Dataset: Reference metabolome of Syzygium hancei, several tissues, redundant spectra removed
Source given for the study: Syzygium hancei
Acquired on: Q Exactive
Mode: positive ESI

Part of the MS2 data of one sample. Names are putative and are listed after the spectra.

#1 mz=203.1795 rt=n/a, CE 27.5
m/z 147.1169 | 100 (C11H15+ (C4H8 lost)); 203.1796 | 84 (precursor); 105.0703 | 65 (C8H9+ (C7H14 lost)); 81.0706 | 60 (C6H9+); 133.1013 | 54 (C10H13+ (C5H10 lost)); 119.0858 | 48 (C9H11+ (C6H12 lost)); 95.0861 | 35 (C7H11+); 109.1016 | 26 (C8H13+ (C7H10 lost)); 161.1327 | 25 (C12H17+ (C3H6 lost)); 69.0707 | 19 (C5H9+); 107.0860 | 19 (C8H11+ (C7H12 lost)); 121.1014 | 15 (C9H13+ (C6H10 lost)); 93.0705 | 14 (C7H9+); 67.0551 | 13 (C5H7+); 91.0549 | 12 (C7H7+); 145.1013 | 11 (C11H13+ (C4H10 lost)); 160.1248 | 8; 55.0551 | 8 (C4H7+); 79.0549 | 8 (C6H7+); 123.1170 | 8 (C9H15+ (C6H8 lost)); 135.1170 | 7 (C10H15+ (C5H8 lost)); 131.0856 | 6 (C10H11+ (C5H12 lost)); 83.0862 | 5 (C6H11+); 159.1170 | 5 (C12H15+ (C3H8 lost)); 175.1483 | 4; 117.0702 | 4; 57.0708 | 3.
#2 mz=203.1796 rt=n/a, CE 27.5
m/z 147.1170 | 100 (C11H15+ (C4H8 lost)); 203.1797 | 91 (precursor); 105.0704 | 65 (C8H9+ (C7H14 lost)); 81.0706 | 61 (C6H9+); 133.1014 | 60 (C10H13+ (C5H10 lost)); 119.0859 | 49 (C9H11+ (C6H12 lost)); 95.0861 | 44 (C7H11+); 109.1017 | 27 (C8H13+ (C7H10 lost)); 161.1326 | 26 (C12H17+ (C3H6 lost)); 121.1015 | 23 (C9H13+ (C6H10 lost)); 107.0860 | 22 (C8H11+ (C7H12 lost)); 69.0707 | 17 (C5H9+); 91.0549 | 17 (C7H7+); 93.0704 | 17 (C7H9+); 67.0551 | 16 (C5H7+); 145.1015 | 11 (C11H13+ (C4H10 lost)); 79.0549 | 10 (C6H7+); 160.1250 | 10 (C12H16+•); 55.0552 | 8 (C4H7+); 123.1172 | 7 (C9H15+ (C6H8 lost)); 131.0858 | 6 (C10H11+ (C5H12 lost)); 83.0863 | 6 (C6H11+); 175.1482 | 5 (C13H19+ (C2H4 lost)); 135.1169 | 5 (C10H15+ (C5H8 lost)); 159.1170 | 4 (C12H15+ (C3H8 lost)); 57.0707 | 3; 117.0704 | 3.
#3 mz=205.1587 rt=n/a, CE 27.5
m/z 205.1587 | 100 (precursor); 145.1013 | 97 (C11H13+ (C3H8O lost)); 81.0706 | 93 (C6H9+); 175.1483 | 89 (C13H19+ (CH2O lost)); 105.0703 | 77 (C8H9+); 123.1170 | 73 (C9H15+ (C5H6O lost)); 119.0857 | 60 (C9H11+ (C5H10O lost)); 131.0856 | 50 (C10H11+ (C4H10O lost)); 187.1482 | 49 (C14H19+ (H2O lost)); 95.0861 | 46 (C7H11+); 133.1014 | 46 (C10H13+ (C4H8O lost)); 173.1326 | 38 (C13H17+ (CH4O lost)); 83.0498 | 34 (C5H7O+); 93.0704 | 32 (C7H9+); 121.1016 | 28 (C9H13+ (C5H8O lost)); 147.1169 | 28 (C11H15+ (C3H6O lost)); 107.0859 | 26 (C8H11+ (C6H10O lost)); 91.0547 | 20 (C7H7+); 177.1638 | 20 (C13H21+ (CO lost)); 69.0707 | 19 (C5H9+); 159.1168 | 18 (C12H15+ (C2H6O lost)); 67.0550 | 16 (C5H7+); 79.0548 | 16 (C6H7+); 117.0701 | 14 (C9H9+ (C5H12O lost)); 149.0231 | 14; 109.1014 | 9 (C8H13+ (C6H8O lost)); 55.0550 | 8 (C4H7+); 57.0706 | 8 (C4H9+).
#4 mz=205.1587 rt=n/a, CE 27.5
m/z 205.1588 | 100 (precursor); 145.1012 | 97 (C11H13+ (C3H8O lost)); 81.0706 | 83 (C6H9+); 105.0703 | 83 (C8H9+); 123.1171 | 73 (C9H15+ (C5H6O lost)); 175.1482 | 72 (C13H19+ (CH2O lost)); 119.0858 | 59 (C9H11+ (C5H10O lost)); 95.0860 | 52 (C7H11+); 187.1483 | 49 (C14H19+ (H2O lost)); 131.0858 | 48 (C10H11+ (C4H10O lost)); 133.1013 | 40 (C10H13+ (C4H8O lost)); 107.0859 | 39 (C8H11+ (C6H10O lost)); 121.1014 | 35 (C9H13+ (C5H8O lost)); 173.1325 | 32 (C13H17+ (CH4O lost)); 93.0704 | 31 (C7H9+); 83.0498 | 28 (C5H7O+); 117.0701 | 23 (C9H9+ (C5H12O lost)); 159.1170 | 23 (C12H15+ (C2H6O lost)); 91.0548 | 22 (C7H7+); 69.0707 | 20 (C5H9+); 177.1637 | 20 (C13H21+ (CO lost)); 67.0551 | 19 (C5H7+); 147.1169 | 19 (C11H15+ (C3H6O lost)); 149.0235 | 18; 55.0550 | 17 (C4H7+); 109.1016 | 16 (C8H13+ (C6H8O lost)); 79.0549 | 16 (C6H7+); 135.1170 | 15 (C10H15+ (C4H6O lost)).
#5 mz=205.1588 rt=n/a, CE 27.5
m/z 121.1015 | 100 (C9H13+ (C5H8O lost)); 205.1588 | 98 (precursor); 93.0705 | 84 (C7H9+); 79.0549 | 80 (C6H7+); 107.0860 | 62 (C8H11+ (C6H10O lost)); 187.1482 | 45 (C14H19+ (H2O lost)); 95.0861 | 41 (C7H11+); 81.0706 | 38 (C6H9+); 149.0235 | 37; 67.0551 | 37 (C5H7+); 91.0549 | 34 (C7H7+); 145.1012 | 32 (C11H13+ (C3H8O lost)); 105.0703 | 28 (C8H9+); 131.0858 | 27 (C10H11+ (C4H10O lost)); 109.1015 | 26 (C8H13+ (C6H8O lost)); 135.1170 | 21 (C10H15+ (C4H6O lost)); 119.0857 | 21 (C9H11+ (C5H10O lost)); 149.0961 | 18 (C10H13O+ (C4H8 lost)); 113.9641 | 18; 133.1012 | 17 (C10H13+ (C4H8O lost)); 149.1328 | 16 (C11H17+ (C3H4O lost)); 117.0702 | 15 (C9H9+ (C5H12O lost)); 55.0551 | 15 (C4H7+); 69.0707 | 15 (C5H9+); 135.0807 | 12 (C9H11O+ (C5H10 lost)); 177.0548 | 12; 57.0345 | 11 (C3H5O+); 159.1169 | 11 (C12H15+ (C2H6O lost)).
#6 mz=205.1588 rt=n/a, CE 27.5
m/z 205.1589 | 100 (precursor); 79.0549 | 64 (C6H7+); 121.1014 | 58 (C9H13+ (C5H8O lost)); 93.0705 | 46 (C7H9+); 149.0235 | 38; 107.0860 | 34 (C8H11+ (C6H10O lost)); 149.0962 | 27 (C10H13O+ (C4H8 lost)); 91.0549 | 26 (C7H7+); 187.1482 | 26 (C14H19+ (H2O lost)); 145.1012 | 24 (C11H13+ (C3H8O lost)); 67.0550 | 23 (C5H7+); 131.0858 | 22 (C10H11+ (C4H10O lost)); 95.0862 | 21 (C7H11+); 105.0704 | 20 (C8H9+); 135.0807 | 19 (C9H11O+ (C5H10 lost)); 119.0859 | 16 (C9H11+ (C5H10O lost)); 81.0706 | 16 (C6H9+); 117.0701 | 12 (C9H9+ (C5H12O lost)); 109.1016 | 11 (C8H13+ (C6H8O lost)); 133.1013 | 10 (C10H13+ (C4H8O lost)); 159.1171 | 10 (C12H15+ (C2H6O lost)); 55.0551 | 9 (C4H7+); 55.0187 | 9 (C3H3O+); 161.1328 | 9 (C12H17+ (C2H4O lost)); 135.1171 | 9 (C10H15+ (C4H6O lost)); 57.0344 | 8 (C3H5O+); 147.1171 | 7 (C11H15+ (C3H6O lost)); 177.1640 | 7 (C13H21+ (CO lost)).
#7 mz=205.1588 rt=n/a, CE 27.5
m/z 205.1588 | 100 (precursor); 79.0549 | 72 (C6H7+); 121.1015 | 66 (C9H13+ (C5H8O lost)); 93.0705 | 53 (C7H9+); 107.0860 | 48 (C8H11+ (C6H10O lost)); 187.1482 | 45 (C14H19+ (H2O lost)); 149.0235 | 34; 91.0548 | 30 (C7H7+); 67.0551 | 30 (C5H7+); 145.1013 | 28 (C11H13+ (C3H8O lost)); 131.0858 | 24 (C10H11+ (C4H10O lost)); 105.0703 | 22 (C8H9+); 81.0706 | 21 (C6H9+); 95.0861 | 21 (C7H11+); 119.0859 | 19 (C9H11+ (C5H10O lost)); 149.0961 | 17 (C10H13O+ (C4H8 lost)); 57.0344 | 15 (C3H5O+); 133.1014 | 14 (C10H13+ (C4H8O lost)); 159.1169 | 11 (C12H15+ (C2H6O lost)); 109.1015 | 11 (C8H13+ (C6H8O lost)); 147.1169 | 11 (C11H15+ (C3H6O lost)); 117.0701 | 10 (C9H9+ (C5H12O lost)); 55.0551 | 9 (C4H7+); 135.1167 | 9 (C10H15+ (C4H6O lost)); 57.0707 | 9 (C4H9+); 161.1324 | 9 (C12H17+ (C2H4O lost)); 135.0804 | 9 (C9H11O+ (C5H10 lost)); 69.0707 | 8 (C5H9+).
#8 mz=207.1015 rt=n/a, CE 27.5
m/z 139.0391 | 100 (C7H7O3+ (C5H8 lost)); 165.0548 | 68 (C9H9O3+ (C3H6 lost)); 207.1016 | 62 (precursor); 81.0706 | 56 (C6H9+); 137.0598 | 45 (C8H9O2+ (C4H6O lost)); 93.0704 | 42 (C7H9+); 123.0443 | 41 (C7H7O2+ (C5H8O lost)); 91.0548 | 37 (C7H7+); 79.0549 | 28 (C6H7+); 147.1169 | 28; 119.0495 | 18 (C8H7O+ (C4H8O2 lost)); 67.0551 | 16 (C5H7+); 105.0704 | 14 (C8H9+); 179.0705 | 12 (C10H11O3+ (C2H4 lost)); 95.0497 | 11 (C6H7O+); 147.0441 | 11 (C9H7O2+ (C3H8O lost)); 119.0859 | 10 (C9H11+ (C3H4O3 lost)); 109.0653 | 10 (C7H9O+ (C5H6O2 lost)); 171.1170 | 10; 95.0861 | 9 (C7H11+); 164.0468 | 9; 111.0080 | 8 (C5H3O3+ (C7H12 lost)); 107.0861 | 8 (C8H11+); 161.1326 | 7; 68.9978 | 7 (C3HO2+); 149.0236 | 7 (C8H5O3+ (C4H10 lost)); 151.0755 | 7 (C9H11O2+ (C3H4O lost)); 189.1277 | 7.
#9 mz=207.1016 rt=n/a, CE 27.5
m/z 207.1017 | 100 (precursor); 139.0391 | 87 (C7H7O3+ (C5H8 lost)); 81.0706 | 75 (C6H9+); 67.0551 | 28 (C5H7+); 111.0081 | 18 (C5H3O3+ (C7H12 lost)); 79.0550 | 15 (C6H7+); 153.0548 | 13 (C8H9O3+ (C4H6 lost)); 127.0391 | 9 (C6H7O3+ (C6H8 lost)); 55.0187 | 9 (C3H3O+); 95.0862 | 9 (C7H11+); 165.0549 | 8 (C9H9O3+ (C3H6 lost)); 68.9980 | 8 (C3HO2+); 95.0496 | 6 (C6H7O+); 93.0704 | 6 (C7H9+); 123.0443 | 5 (C7H7O2+ (C5H8O lost)); 105.0704 | 5 (C8H9+); 137.0600 | 5 (C8H9O2+ (C4H6O lost)); 109.1017 | 5 (C8H13+ (C4H2O3 lost)); 107.0859 | 4 (C8H11+); 109.0651 | 4 (C7H9O+ (C5H6O2 lost)); 147.1166 | 4; 133.1010 | 4 (C10H13+ (C2H2O3 lost)); 53.0394 | 4 (C4H5+); 119.0857 | 4 (C9H11+ (C3H4O3 lost)); 125.0236 | 4 (C6H5O3+ (C6H10 lost)); 189.1641 | 3; 91.0548 | 3; 141.0547 | 3.
#10 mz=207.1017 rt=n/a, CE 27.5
m/z 207.1018 | 100 (precursor); 151.0755 | 99 (C9H11O2+ (C3H4O lost)); 179.1069 | 63 (C11H15O2+ (CO lost)); 138.0678 | 19 (C8H10O2+•); 161.0964 | 15 (C11H13O+ (CH2O2 lost)); 189.0912 | 14 (C12H13O2+ (H2O lost)); 105.0704 | 13 (C8H9+); 137.0599 | 13 (C8H9O2+ (C4H6O lost)); 123.0808 | 13 (C8H11O+ (C4H4O2 lost)); 167.0705 | 13 (C9H11O3+ (C3H4 lost)); 133.1015 | 8 (C10H13+ (C2H2O3 lost)); 146.0729 | 7; 67.0551 | 7 (C5H7+); 95.0863 | 7 (C7H11+); 93.0706 | 6 (C7H9+); 91.0547 | 6 (C7H7+); 143.0857 | 5 (C11H11+ (CH2O2 + H2O lost)); 81.0707 | 5 (C6H9+); 83.0135 | 5 (C4H3O2+); 79.0551 | 5 (C6H7+); 192.0784 | 5; 147.1168 | 5; 178.0626 | 5; 95.0497 | 4 (C6H7O+); 119.0855 | 4 (C9H11+ (C3H4O3 lost)); 174.0675 | 4; 177.0548 | 4 (C10H9O3+ (C2H6 lost)); 107.0862 | 4 (C8H11+).
#11 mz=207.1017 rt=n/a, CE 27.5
m/z 207.1017 | 100 (precursor); 67.0551 | 98 (C5H7+); 153.0547 | 81 (C8H9O3+ (C4H6 lost)); 137.0598 | 41 (C8H9O2+ (C4H6O lost)); 125.0236 | 19 (C6H5O3+ (C6H10 lost)); 179.0706 | 15 (C10H11O3+ (C2H4 lost)); 69.0343 | 14 (C4H5O+); 141.0546 | 14 (C7H9O3+ (C5H6 lost)); 81.0706 | 12 (C6H9+); 109.0652 | 12 (C7H9O+ (C5H6O2 lost)); 93.0705 | 10 (C7H9+); 105.0703 | 10 (C8H9+); 91.0549 | 10 (C7H7+); 151.0754 | 9 (C9H11O2+ (C3H4O lost)); 79.0549 | 9 (C6H7+); 147.1169 | 8; 119.0858 | 7 (C9H11+ (C3H4O3 lost)); 95.0862 | 7 (C7H11+); 165.0549 | 6 (C9H9O3+ (C3H6 lost)); 133.1013 | 6 (C10H13+ (C2H2O3 lost)); 189.0911 | 5 (C12H13O2+ (H2O lost)); 123.0807 | 5 (C8H11O+ (C4H4O2 lost)); 161.0962 | 5 (C11H13O+ (CH2O2 lost)); 125.0600 | 5 (C7H9O2+ (C5H6O lost)); 83.0133 | 5 (C4H3O2+); 95.0497 | 5 (C6H7O+); 189.1282 | 4; 107.0860 | 4 (C8H11+).
#12 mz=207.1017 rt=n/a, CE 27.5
m/z 207.1016 | 100 (precursor); 151.0755 | 85 (C9H11O2+ (C3H4O lost)); 179.1067 | 43 (C11H15O2+ (CO lost)); 153.0547 | 31 (C8H9O3+ (C4H6 lost)); 164.0469 | 30 (C9H8O3+•); 179.0707 | 27 (C10H11O3+ (C2H4 lost)); 91.0548 | 27 (C7H7+); 67.0550 | 25 (C5H7+); 149.0234 | 23 (C8H5O3+ (C4H10 lost)); 119.0496 | 22 (C8H7O+ (C4H8O2 lost)); 147.0441 | 17 (C9H7O2+ (C3H8O lost)); 105.0704 | 16 (C8H9+); 189.0911 | 15 (C12H13O2+ (H2O lost)); 161.0964 | 14 (C11H13O+ (CH2O2 lost)); 137.0599 | 13 (C8H9O2+ (C4H6O lost)); 123.0807 | 13 (C8H11O+ (C4H4O2 lost)); 192.0418 | 12; 95.0497 | 12 (C6H7O+); 138.0677 | 11 (C8H10O2+•); 167.0706 | 9 (C9H11O3+ (C3H4 lost)); 95.0860 | 9 (C7H11+); 136.0519 | 9 (C8H8O2+•); 93.0705 | 8 (C7H9+); 133.1013 | 8 (C10H13+ (C2H2O3 lost)); 79.0550 | 8 (C6H7+); 174.0315 | 8; 146.0363 | 8; 123.0444 | 7 (C7H7O2+ (C5H8O lost)).
#13 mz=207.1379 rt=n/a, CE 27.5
m/z 93.0704 | 100 (C7H9+); 147.1168 | 57 (C11H15+ (C2H4O2 lost)); 91.0548 | 54 (C7H7+); 79.0549 | 48 (C6H7+); 105.0702 | 29 (C8H9+); 67.0550 | 28 (C5H7+); 81.0705 | 23 (C6H9+); 207.1380 | 23 (precursor); 171.1169 | 21 (C13H15+ (2 H2O lost)); 95.0496 | 16 (C6H7O+); 119.0858 | 15 (C9H11+ (C4H8O2 lost)); 107.0859 | 12 (C8H11+); 189.1273 | 10 (C13H17O+ (H2O lost)); 95.0860 | 10 (C7H11+); 129.0700 | 9 (C10H9+ (C3H10O2 lost)); 53.0395 | 9 (C4H5+); 55.0551 | 8 (C4H7+); 145.1014 | 8 (C11H13+ (C2H6O2 lost)); 161.1324 | 8 (C12H17+ (CH2O2 lost)); 69.0706 | 7 (C5H9+); 133.1014 | 7 (C10H13+ (C3H6O2 lost)); 143.0858 | 6 (C11H11+ (C2H8O2 lost)); 117.0699 | 5 (C9H9+ (C4H10O2 lost)); 109.0652 | 5 (C7H9O+ (C6H10O lost)); 161.0966 | 4 (C11H13O+ (C2H6O lost)); 105.0449 | 4; 123.0807 | 4; 83.0499 | 3.
#14 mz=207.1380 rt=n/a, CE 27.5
m/z 95.0861 | 100 (C7H11+); 149.0963 | 89 (C10H13O+ (C3H6O lost)); 123.0808 | 63 (C8H11O+ (C5H8O lost)); 207.1380 | 52 (precursor); 67.0551 | 35 (C5H7+); 119.0859 | 33 (C9H11+ (C4H8O2 lost)); 189.1275 | 29 (C13H17O+ (H2O lost)); 107.0859 | 24 (C8H11+); 93.0705 | 22 (C7H9+); 105.0704 | 22 (C8H9+); 161.1327 | 21 (C12H17+ (CH2O2 lost)); 121.1015 | 19 (C9H13+ (C4H6O2 lost)); 147.1172 | 15 (C11H15+ (C2H4O2 lost)); 91.0548 | 14 (C7H7+); 165.1278 | 11 (C11H17O+ (C2H2O lost)); 79.0549 | 9 (C6H7+); 85.0655 | 9 (C5H9O+); 55.0551 | 8 (C4H7+); 109.0651 | 8 (C7H9O+ (C6H10O lost)); 123.1167 | 8 (C9H15+ (C4H4O2 lost)); 81.0707 | 8 (C6H9+); 131.0861 | 8 (C10H11+ (C3H8O2 lost)); 171.1169 | 7 (C13H15+ (2 H2O lost)); 137.0961 | 7 (C9H13O+ (C4H6O lost)); 133.1011 | 7 (C10H13+ (C3H6O2 lost)); 174.1040 | 7; 95.0496 | 6 (C6H7O+); 113.0600 | 6 (C6H9O2+ (C7H10 lost)).
#15 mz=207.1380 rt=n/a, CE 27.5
m/z 149.0963 | 100 (C10H13O+ (C3H6O lost)); 207.1381 | 63 (precursor); 189.1275 | 24 (C13H17O+ (H2O lost)); 123.0808 | 14 (C8H11O+ (C5H8O lost)); 105.0703 | 13 (C8H9+); 119.0858 | 9 (C9H11+ (C4H8O2 lost)); 121.1014 | 9 (C9H13+ (C4H6O2 lost)); 107.0860 | 9 (C8H11+); 161.1327 | 7 (C12H17+ (CH2O2 lost)); 95.0861 | 7 (C7H11+); 93.0705 | 7 (C7H9+); 165.1278 | 7 (C11H17O+ (C2H2O lost)); 171.1169 | 7 (C13H15+ (2 H2O lost)); 147.1168 | 7 (C11H15+ (C2H4O2 lost)); 109.0652 | 6 (C7H9O+ (C6H10O lost)); 91.0550 | 4 (C7H7+); 147.0804 | 4 (C10H11O+ (C3H8O lost)); 81.0706 | 4 (C6H9+); 137.0959 | 4; 156.0937 | 4; 67.0550 | 4; 145.1016 | 4; 121.0654 | 3; 174.1039 | 3; 69.0343 | 3; 133.0650 | 3; 123.1171 | 3; 131.0856 | 3.
#16 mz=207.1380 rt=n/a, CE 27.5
m/z 149.0962 | 100 (C10H13O+ (C3H6O lost)); 207.1381 | 56 (precursor); 164.0469 | 40; 91.0548 | 39 (C7H7+); 119.0495 | 34 (C8H7O+ (C5H12O lost)); 149.0235 | 30; 179.0704 | 29; 147.0442 | 25; 105.0702 | 20 (C8H9+); 123.0807 | 20 (C8H11O+ (C5H8O lost)); 189.1274 | 18 (C13H17O+ (H2O lost)); 151.0756 | 18 (C9H11O2+ (C4H8 lost)); 192.0418 | 14; 95.0861 | 14 (C7H11+); 119.0857 | 13 (C9H11+ (C4H8O2 lost)); 107.0858 | 12 (C8H11+); 121.0651 | 12 (C8H9O+ (C5H10O lost)); 136.0521 | 12 (C8H8O2+•); 93.0705 | 11 (C7H9+); 95.0497 | 10 (C6H7O+); 174.0314 | 10; 109.0653 | 9 (C7H9O+ (C6H10O lost)); 147.1169 | 9 (C11H15+ (C2H4O2 lost)); 121.1014 | 9 (C9H13+ (C4H6O2 lost)); 133.0649 | 9 (C9H9O+ (C4H10O lost)); 161.0959 | 9 (C11H13O+ (C2H6O lost)); 146.0362 | 8; 161.1326 | 8 (C12H17+ (CH2O2 lost)).
#17 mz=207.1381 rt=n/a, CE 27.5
m/z 207.1381 | 100 (precursor); 177.1275 | 46 (C12H17O+ (CH2O lost)); 163.1119 | 46 (C11H15O+ (C2H4O lost)); 105.0703 | 45 (C8H9+); 119.0857 | 27 (C9H11+ (C4H8O2 lost)); 161.0962 | 22 (C11H13O+ (C2H6O lost)); 91.0548 | 18 (C7H7+); 147.1170 | 18 (C11H15+ (C2H4O2 lost)); 145.1012 | 17 (C11H13+ (C2H6O2 lost)); 159.1171 | 16 (C12H15+ (CH4O2 lost)); 149.0962 | 16 (C10H13O+ (C3H6O lost)); 119.0494 | 15 (C8H7O+ (C5H12O lost)); 189.1275 | 15 (C13H17O+ (H2O lost)); 83.0499 | 13 (C5H7O+); 147.0805 | 13 (C10H11O+ (C3H8O lost)); 123.0808 | 11 (C8H11O+ (C5H8O lost)); 69.0343 | 11 (C4H5O+); 107.0860 | 10 (C8H11+); 156.0934 | 10 (C12H12+•); 164.0467 | 10; 171.1171 | 10 (C13H15+ (2 H2O lost)); 121.0651 | 10 (C8H9O+ (C5H10O lost)); 93.0704 | 9 (C7H9+); 121.1012 | 9 (C9H13+ (C4H6O2 lost)); 133.0648 | 9 (C9H9O+ (C4H10O lost)); 95.0861 | 9 (C7H11+); 151.0755 | 9 (C9H11O2+ (C4H8 lost)); 133.1013 | 8 (C10H13+ (C3H6O2 lost)).
#18 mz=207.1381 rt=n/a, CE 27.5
m/z 149.0962 | 100 (C10H13O+ (C3H6O lost)); 207.1382 | 57 (precursor); 189.1276 | 27 (C13H17O+ (H2O lost)); 91.0549 | 18 (C7H7+); 119.0495 | 17 (C8H7O+ (C5H12O lost)); 123.0808 | 16 (C8H11O+ (C5H8O lost)); 105.0704 | 15 (C8H9+); 119.0860 | 14 (C9H11+ (C4H8O2 lost)); 95.0861 | 12 (C7H11+); 107.0860 | 10 (C8H11+); 179.0704 | 10; 164.0469 | 10; 121.1015 | 10 (C9H13+ (C4H6O2 lost)); 147.0441 | 10; 147.1171 | 9 (C11H15+ (C2H4O2 lost)); 165.1276 | 9 (C11H17O+ (C2H2O lost)); 93.0706 | 8 (C7H9+); 171.1173 | 8 (C13H15+ (2 H2O lost)); 175.0397 | 7; 161.1328 | 7 (C12H17+ (CH2O2 lost)); 109.0653 | 7 (C7H9O+ (C6H10O lost)); 151.0754 | 7 (C9H11O2+ (C4H8 lost)); 149.0233 | 6; 67.0552 | 6 (C5H7+); 133.1014 | 6 (C10H13+ (C3H6O2 lost)); 161.0604 | 6; 79.0551 | 5 (C6H7+); 147.0809 | 5 (C10H11O+ (C3H8O lost)).
#19 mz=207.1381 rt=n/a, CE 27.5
m/z 163.1119 | 100 (C11H15O+ (C2H4O lost)); 121.0651 | 66 (C8H9O+ (C5H10O lost)); 207.1381 | 33 (precursor); 133.0650 | 31 (C9H9O+ (C4H10O lost)); 69.0343 | 28 (C4H5O+); 123.0807 | 19 (C8H11O+ (C5H8O lost)); 149.0963 | 16 (C10H13O+ (C3H6O lost)); 91.0549 | 13 (C7H7+); 161.0600 | 13; 55.0551 | 12 (C4H7+); 105.0702 | 12 (C8H9+); 119.0857 | 11 (C9H11+ (C4H8O2 lost)); 189.1275 | 9 (C13H17O+ (H2O lost)); 135.0804 | 9 (C9H11O+ (C4H8O lost)); 119.0494 | 7 (C8H7O+ (C5H12O lost)); 79.0549 | 7 (C6H7+); 107.0860 | 7 (C8H11+); 95.0861 | 6 (C7H11+); 121.1015 | 6 (C9H13+ (C4H6O2 lost)); 151.0757 | 6 (C9H11O2+ (C4H8 lost)); 93.0707 | 5 (C7H9+); 109.0652 | 5 (C7H9O+ (C6H10O lost)); 107.0495 | 5 (C7H7O+); 161.0959 | 5 (C11H13O+ (C2H6O lost)); 147.0439 | 4; 179.0704 | 4; 164.0468 | 4; 145.1013 | 4.
#20 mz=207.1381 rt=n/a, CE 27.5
m/z 95.0862 | 100 (C7H11+); 207.1383 | 73 (precursor); 123.0808 | 63 (C8H11O+ (C5H8O lost)); 149.0963 | 52 (C10H13O+ (C3H6O lost)); 67.0551 | 48 (C5H7+); 119.0859 | 47 (C9H11+ (C4H8O2 lost)); 105.0704 | 38 (C8H9+); 189.1275 | 37 (C13H17O+ (H2O lost)); 133.1014 | 36 (C10H13+ (C3H6O2 lost)); 161.1326 | 32 (C12H17+ (CH2O2 lost)); 69.0343 | 32 (C4H5O+); 107.0860 | 31 (C8H11+); 147.1168 | 28 (C11H15+ (C2H4O2 lost)); 121.1016 | 26 (C9H13+ (C4H6O2 lost)); 91.0549 | 25 (C7H7+); 93.0705 | 24 (C7H9+); 123.0444 | 21 (C7H7O2+ (C6H12 lost)); 95.0497 | 17 (C6H7O+); 81.0707 | 17 (C6H9+); 109.0652 | 16 (C7H9O+ (C6H10O lost)); 79.0549 | 15 (C6H7+); 163.1117 | 15 (C11H15O+ (C2H4O lost)); 123.1169 | 14 (C9H15+ (C4H4O2 lost)); 55.0550 | 14 (C4H7+); 69.0707 | 14 (C5H9+); 137.0960 | 12 (C9H13O+ (C4H6O lost)); 165.1278 | 12 (C11H17O+ (C2H2O lost)); 164.0470 | 11.

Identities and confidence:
1 (203.1795): Composition C15H23+; not identified further. (p = 1.00)
2 (203.1796): Composition C15H23+; not identified further.
3 (205.1587): Composition C14H21O+; not identified further.
4 (205.1587): Composition C14H21O+; not identified further. (p = 1.00)
5 (205.1588): Composition C14H21O+; not identified further. (p = 1.00).
Chance of each structure for C14H20O [M+H]+: 8% tetradeca-2,4,6,8-tetraenal, CCCCCC=CC=CC=CC=CC=O; 92% none of these
6 (205.1588): Composition C14H21O+; not identified further.
Chance of each structure for C14H20O [M+H]+: 8% tetradeca-2,4,6,8-tetraenal, CCCCCC=CC=CC=CC=CC=O; 92% none of these
7 (205.1588): Composition C14H21O+; not identified further. (p = 1.00).
Chance of each structure for C14H20O [M+H]+: 8% tetradeca-2,4,6,8-tetraenal, CCCCCC=CC=CC=CC=CC=O; 92% none of these
8 (207.1015): Composition C12H15O3+; not identified further. (p = 0.99)
9 (207.1016): Composition C12H15O3+; not identified further. (p = 0.99)
10 (207.1017): Composition C12H15O3+; not identified further. (p = 1.00)
11 (207.1017): Composition C12H15O3+; not identified further.
12 (207.1017): Composition C12H15O3+; not identified further.
13 (207.1379): Composition C13H19O2+; not identified further.
14 (207.1380): Composition C13H19O2+; not identified further. (p = 1.00).
Chance of each structure for C13H18O2 [M+H]+: 8% 4-Oxo-b-ionone, CC(=O)C=CC1=C(C)C(=O)CCC1(C)C; 5% 3,5,5-trimethyl-4-[(E)-3-oxobut-1-enyl]cyclohex-2-en-1-one, CC(=O)C=CC1C(C)=CC(=O)CC1(C)C; 87% none of these
15 (207.1380): Composition C13H19O2+; not identified further. (p = 1.00)
16 (207.1380): Composition C13H19O2+; not identified further.
17 (207.1381): Composition C13H19O2+; not identified further.
18 (207.1381): Composition C13H19O2+; not identified further. (p = 1.00)
19 (207.1381): Composition C13H19O2+; not identified further. (p = 1.00)
20 (207.1381): Composition C13H19O2+; not identified further.
Chance of each structure for C13H18O2 [M+H]+: 8% 4-Oxo-b-ionone, CC(=O)C=CC1=C(C)C(=O)CCC1(C)C; 5% 3,5,5-trimethyl-4-[(E)-3-oxobut-1-enyl]cyclohex-2-en-1-one, CC(=O)C=CC1C(C)=CC(=O)CC1(C)C; 87% none of these
